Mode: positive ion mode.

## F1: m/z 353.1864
182.084 2 C12H10N2+•
221.108 3 C15H13N2+
249.139 8 C17H17N2+
279.113 1 C17H15N2O2+
291.149 14 C19H19N2O+
293.128 1 C18H17N2O2+
293.165 1 C19H21N2O+
323.176 10 C20H23N2O2+
335.177 3 C21H23N2O2+
353.186 100 precursor
ID: The ion is C21H25N2O3+. Confidence 0.99. RT = 1.9 min

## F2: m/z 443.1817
122.060 4 C7H8NO+
124.076 4 C7H10NO+
166.086 5 C9H12NO2+
190.086 60 C11H12NO2+
226.108 100 C11H16NO4+
425.173 8 C23H25N2O6+
443.182 79 precursor
ID: Ion C23H27N2O7+, likely [M+H]+ of C23H26N2O7; structure open. Confidence 0.96. RT = 2.0 min

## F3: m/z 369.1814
93.071 5 C7H9+
97.065 3 C6H9O+
132.081 4 C9H10N+
144.081 59 C10H10N+
160.076 26 C10H10NO+
226.107 18 C11H16NO4+
266.117 3 C17H16NO2+
351.171 3 C21H23N2O3+
369.181 100 precursor
ID: Ion C21H25N2O4+, likely [M+H]+ of C21H24N2O4; structure open. Confidence 0.95. RT = 2.0 min.
Chance of each structure for C21H24N2O4 [M+H]+: Vincaminine, COC(=O)C1(O)CC2(C(C)=O)CCCN3CCc4c(n1c1ccccc41)C32: 34%; COC(=O)C1(O)CC23CCOC2CCN2CCc4c(n1c1ccccc41)C23: 13%; COC(=O)C1=CC2C(CCN3CCC4(C(=O)Nc5ccccc54)C23)C(C)O1: 4%; not listed: 49%

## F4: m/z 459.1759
79.055 15 C6H7+
163.039 35 C9H7O3+
192.066 22 C10H10NO3+
204.103 20 C12H14NO2+
218.082 47 C12H12NO3+
220.097 51 C12H14NO3+
247.108 23 C13H15N2O3+
285.124 48 C16H17N2O3+
441.167 97 C23H25N2O7+
459.177 100 precursor
ID: Ion C23H27N2O8+, likely [M+H]+ of C23H26N2O8; structure open. Confidence 0.96. RT = 1.9 min

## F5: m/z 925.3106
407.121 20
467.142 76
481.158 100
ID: Unassigned. RT = 2.0 min

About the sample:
Sample origin: Tabernaemontana coffeoides
MS platform: Q Exactive
Preparation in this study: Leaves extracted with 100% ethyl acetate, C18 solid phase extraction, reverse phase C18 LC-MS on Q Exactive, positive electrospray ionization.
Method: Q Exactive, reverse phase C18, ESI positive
Extract: ethyl acetate (100%)
Material: leaves
Data set: sdiv ecometabolomics toydataset
Tags: ecometabolomics
